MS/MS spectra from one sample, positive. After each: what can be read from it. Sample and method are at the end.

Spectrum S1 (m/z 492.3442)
strong (>30%): 492.3446 [C30H47NNaO3+ (precursor)]
medium (5-30%): 410.3410 [C28H44NO+ loss of C2H3NaO2] 411.3458
weak (<5%): 133.0921 139.0973 412.3472 432.3125 434.3290 469.7182
Annotation: Composition C30H47NNaO3+; not identified further. Another ion of the same compound would help confirm this. Elutes at 544 s.

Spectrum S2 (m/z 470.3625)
strong (>30%): 117.0697 [C9H9+] 353.2836 [C25H37O+ loss of C5H11NO2] 410.3402 [C28H44NO+ loss of C2H4O2] 470.3623 [C30H48NO3+ (precursor)]
medium (5-30%): 91.0535 [C7H7+] 95.0863 97.1005 [C7H13+] 105.0685 109.1008 [C8H13+] 115.0535 [C9H7+] 118.0319 118.0699 126.0922 129.0409 129.0691 [C10H9+] 131.0858 [C10H11+] 143.0827 144.0889 145.0669 145.0981 149.1269 155.0851 [C12H11+] 157.0970 160.1149 183.1155 [C14H15+] 185.1300 219.2130 226.1759 335.2761 336.2811 354.2866 411.3462 428.3504 [C28H46NO2+ loss of C2H2O] 429.3524 467.4325 468.4305
Annotation: Composition C30H48NO3+; not identified further. Elutes at 544 s.

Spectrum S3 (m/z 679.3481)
strong (>30%): 533.2531 [C33H33N4O3+ loss of C7H14O3] 551.2642 [C33H35N4O4+ loss of C7H12O2] 573.2841 [C36H37N4O3+ loss of C4H10O3] 574.2839 [C37H38N2O4+•] 575.2976 593.3093 [C36H41N4O4+ loss of C4H6O2] 679.3496 [C40H47N4O6+ (precursor)]
medium (5-30%): 451.2578 [C27H35N2O4+] 473.2310 474.2387 477.2254 487.2465 488.2491 [C38H32+•] 503.2443 515.2462 [C38H31N2+ loss of C2H16N2O6] 523.2727 [C37H35N2O+ loss of C3H12N2O5] 531.2402 532.2423 534.2490 535.2656 549.2595 [C36H37O5+ loss of C4H10N4O] 550.2646 552.2684 553.2650 [C34H37N2O5+ loss of C6H10N2O] 559.2314 [C36H33NO5+•] 560.2405 [C36H34NO5+ loss of C4H13N3O] 576.3017 577.2341 [C35H33N2O6+ loss of C5H14N2] 594.3122 595.3223 601.2786 [C37H37N4O4+ loss of C3H10O2] 602.2822 637.2954 661.3359 [C40H45N4O5+ loss of H2O] 662.3447 [C40H46N4O5+•] 677.4047
Annotation: C40H47N4O6+; most likely C40H46N4O6 as [M+H]+. No structure assigned. Likely class: Tetrapyrroles and derivatives. Elutes at 591 s.

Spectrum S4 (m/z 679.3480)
strong (>30%): 531.2366 [C33H31N4O3+ loss of C7H16O3] 551.2643 [C33H35N4O4+ loss of C7H12O2] 552.2708 [C35H38NO5+ loss of C5H9N3O] 573.2859 [C36H37N4O3+ loss of C4H10O3] 574.2859 593.3082 [C36H41N4O4+ loss of C4H6O2] 594.3170 [C38H44NO5+ loss of C2H3N3O] 661.3363 [C40H45N4O5+ loss of H2O] 679.3492 [C40H47N4O6+ (precursor)]
medium (5-30%): 422.2382 [C22H34N2O6+•] 465.2237 473.2268 [C37H29+] 474.2341 [C37H30+•] 480.2490 [C27H34N3O5+ loss of C13H13NO] 485.2353 [C25H33N4O6+ loss of C15H14] 503.2415 515.3654 521.2517 [C32H33N4O3+ loss of C8H14O3] 523.2791 [C30H39N2O6+ loss of C10H8N2] 532.2443 533.2570 [C38H33N2O+ loss of C2H14N2O5] 534.2545 [C37H32N3O+ loss of C3H15NO5] 549.2382 559.2352 [C36H33NO5+•] 563.2885 [C36H39N2O4+ loss of C4H8N2O2] 565.2609 [C37H33N4O2+ loss of C3H14O4] 565.3181 [C35H41N4O3+ loss of C5H6O3] 575.3012 [C36H39N4O3+ loss of C4H8O3] 593.2479 596.2478 601.2795 [C37H37N4O4+ loss of C3H10O2] 602.2820 607.2828 [C40H37N3O3+•] 608.2927 619.2672 [C37H37N3O6+•] 662.3409 [C40H46N4O5+•]
Annotation: C40H47N4O6+; most likely C40H46N4O6 as [M+H]+. No structure assigned. Likely class: Tetrapyrroles and derivatives. Elutes at 592 s.

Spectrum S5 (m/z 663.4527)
strong (>30%): 383.1406 [C22H24O4P+] 439.2024 [C26H32O4P+] 440.2029 495.2639 [C30H40O4P+ loss of C12H24] 496.2684 551.3305 607.3906 [C38H56O4P+ loss of C4H8] 663.4518 [C42H64O4P+ (precursor)]
medium (5-30%): 307.1058 327.0744 384.1437 385.1414 441.2111 495.1617 552.3256 607.3406 608.3928 609.3867
weak (<5%): 287.1900 383.1995 439.3020 440.1150 497.2707 498.2765 551.4158 553.3287
Annotation: [M+H]+, C42H63O4P, CC(C)(C)c1ccc(OP(=O)(Oc2ccc(C(C)(C)C)cc2C(C)(C)C)Oc2ccc(C(C)(C)C)cc2C(C)(C)C)c(C(C)(C)C)c1, Tris(2,4-di-tert-butylphenyl)phosphate [level 2]. Belongs to Organic phosphoric acids and derivatives. Elutes at 703 s.

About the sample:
Sample origin: Alcyonacea (coral)
Mass spectrometer: maXis 4G
Preparation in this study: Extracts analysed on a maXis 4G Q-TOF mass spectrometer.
Material: coral extract
Method: maXis 4G, LC-MS/MS
Dataset: SIO coral
